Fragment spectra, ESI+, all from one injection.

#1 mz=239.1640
90.925 11
90.933 12
90.938 11
90.960 13
90.986 10
91.011 9
109.101 75 C8H13+
119.085 8 C9H11+
127.001 9
127.028 8
127.038 9 C6H7O3+
127.081 13
137.096 11 C9H13O+
143.025 8
143.086 8 C11H11+
145.101 12 C11H13+
161.132 35 C12H17+
175.148 16 C13H19+
179.143 19 C12H19O+
185.132 53 C14H17+
189.801 9
189.839 8
189.860 8
197.080 11
197.153 62 C12H21O2+
203.142 17 C14H19O+
211.169 100 C13H23O2+
221.153 25 C14H21O2+
Assignment: The ion is C14H23O3+. RT 7.8 min.

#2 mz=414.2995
126.950 7
126.992 6
127.012 6
127.022 7
127.094 5
143.026 5
156.971 5
158.080 6 C7H12NO3+
161.132 4 C12H17+
175.147 6 C13H19+
189.789 6
189.803 5
189.828 5
189.846 4
189.901 5
201.164 6 C15H21+
215.179 4 C16H23+
229.195 4 C17H25+
243.211 8
252.157 4
278.175 8 C16H24NO3+
307.664 4
321.257 31 C24H33+
332.223 8
339.267 100 C24H35O+
343.284 4
348.909 4
396.291 7
Assignment: The ion is C26H40NO3+. Likely class: Steroids and steroid derivatives. RT 8.9 min.

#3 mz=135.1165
51.920 5
70.921 8
76.919 5
79.054 22 C6H7+
90.897 6
90.904 7
90.915 7
90.923 9
90.928 6
90.942 6
90.951 10
90.967 6
90.977 8
90.996 5
91.005 7
91.017 8
91.022 6
91.042 7
91.049 5
93.070 59 C7H9+
107.085 100 C8H11+
126.974 4
126.984 6
127.015 7
127.026 6
127.068 8
127.094 5
127.123 4
Assignment: The ion is C10H15+. RT 8.0 min.

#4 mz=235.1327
70.921 7
90.870 16
90.884 9
90.890 9
90.902 6
90.918 10
90.934 6
90.964 7
126.908 10
126.917 7
126.938 6
126.949 7
126.971 6
127.020 8
127.062 7
143.036 6
161.059 10 C10H9O2+
175.111 6 C12H15O+
179.070 100 C10H11O3+
179.107 16 C11H15O2+
189.809 6
189.837 6
189.912 7
191.772 10
193.121 7 C12H17O2+
199.871 7
200.760 9
217.122 38 C14H17O2+
Assignment: The ion is C14H19O3+. RT 9.9 min.

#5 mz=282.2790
90.875 9
90.893 11
90.902 17
90.918 9
90.931 14
90.936 8
90.947 13
90.958 12
90.973 12
90.984 9
91.000 10
91.019 10
126.951 12
126.976 9
126.993 14
127.015 8
127.027 13
127.042 9
127.062 8
143.024 11
149.133 15 C11H17+
156.970 8
189.800 12
189.878 11
200.763 16
247.241 89 C18H31+
262.830 13
265.252 100 C18H33O+
Assignment: The ion is C18H36NO+. RT 10.8 min.

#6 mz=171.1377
73.028 16 C3H5O2+
135.116 14 C10H15+
153.127 100 C10H17O+
Assignment: Ion C10H19O2+, likely [M+H]+ of C10H18O2; structure open. Likely class: Lactones. RT 7.6 min.

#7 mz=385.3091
127.080 5
129.091 5 C7H13O2+
143.026 5
145.101 8 C11H13+
159.117 7 C12H15+
161.132 6 C12H17+
183.116 6 C14H15+
199.148 7 C15H19+
201.163 8 C15H21+
213.163 12 C16H21+
215.179 16 C16H23+
224.171 5
227.179 14 C17H23+
229.195 8 C17H25+
239.179 22 C18H23+
241.195 11 C18H25+
253.195 44 C19H25+
255.210 10 C19H27+
257.190 12 C18H25O+
267.211 8 C20H27+
279.209 6
281.225 7 C21H29+
293.226 5
297.257 5 C22H33+
323.273 58 C24H35+
343.290 5
349.288 83 C26H37+
367.299 100 C26H39O+
Assignment: Best ion formula, uncertain: C26H41O2+. RT 8.3 min.

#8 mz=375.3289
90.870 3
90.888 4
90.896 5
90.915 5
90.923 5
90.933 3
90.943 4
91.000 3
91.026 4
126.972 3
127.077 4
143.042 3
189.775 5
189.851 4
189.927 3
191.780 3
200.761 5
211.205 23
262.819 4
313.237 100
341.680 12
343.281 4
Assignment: Unassigned. RT 10.1 min.

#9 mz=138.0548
51.920 6
66.033 7
69.033 15 C4H5O+
82.065 7 C5H8N+
90.898 7
90.904 9
90.920 11
90.929 12
90.935 8
90.945 13
90.950 7
90.965 7
90.975 12
91.003 9
91.018 7
91.029 9
91.043 5
91.055 6
96.044 100 C5H6NO+
97.028 12 C5H5O2+
126.975 6
127.001 10
127.017 9
127.047 6
127.057 5
127.067 9
127.102 6
127.114 6
Assignment: The ion is C7H8NO2+. RT 8.2 min.

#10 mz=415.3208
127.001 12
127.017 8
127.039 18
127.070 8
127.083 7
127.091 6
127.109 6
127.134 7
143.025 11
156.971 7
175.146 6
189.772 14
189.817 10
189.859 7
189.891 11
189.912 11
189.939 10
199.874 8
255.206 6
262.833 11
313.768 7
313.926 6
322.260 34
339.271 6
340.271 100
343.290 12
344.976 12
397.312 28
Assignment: Unassigned. RT 8.8 min.

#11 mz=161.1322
81.070 12 C6H9+
90.897 7
90.902 5
90.909 6
90.927 7
90.933 8
90.949 5
90.961 4
90.978 5
90.985 5
90.999 4
91.005 4
91.024 5
91.053 9 C7H7+
93.070 12 C7H9+
95.085 5 C7H11+
105.069 95 C8H9+
119.085 100 C9H11+
126.962 5
126.991 6
127.001 6
127.022 4
127.034 4
127.055 4
127.110 4
133.101 71 C10H13+
143.035 5
143.084 4
Assignment: The ion is C12H17+. RT 8.5 min.
Possible structures for C12H18O [M+H-H2O]+ (probability): 0.26 1-ethenyl-2-methyl-5-prop-1-en-2-ylcyclohex-2-en-1-ol, C=CC1(O)CC(C(=C)C)CC=C1C | 0.18 CC1(C)C2CC=C(C3(O)CC3)C1C2 | 0.07 3-(6,6-dimethyl-2-bicyclo[3.1.1]hept-2-enyl)prop-2-en-1-ol, CC1(C)C2CC=C(C=CCO)C1C2 | 0.07 2-ethenyl-6-ethylidenebicyclo[2.2.2]octan-2-ol, C=CC1(O)CC2CCC1C(=CC)C2 | 0.42 none of these

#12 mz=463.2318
191.106 12 C12H15O2+
205.122 29 C13H17O2+
245.153 5 C16H21O2+
285.186 4
287.200 100 C19H27O2+
297.184 4
341.674 7
367.137 5 C18H23O8+
427.210 5 C25H31O6+
445.222 9 C25H33O7+
Assignment: The ion is C25H35O8+. RT 9.5 min.

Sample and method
Organism: Homo sapiens
Mass spectrometer: LTQ Orbitrap
Study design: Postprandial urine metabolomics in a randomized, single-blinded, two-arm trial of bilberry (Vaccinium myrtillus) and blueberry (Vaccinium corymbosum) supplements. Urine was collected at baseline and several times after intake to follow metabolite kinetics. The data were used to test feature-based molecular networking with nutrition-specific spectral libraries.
Sample: time: 240 min; material: urine; treatment: blueberry (Vaccinium corymbosum) supplement; method: positive ionization, DDA, LTQ Orbitrap
Study: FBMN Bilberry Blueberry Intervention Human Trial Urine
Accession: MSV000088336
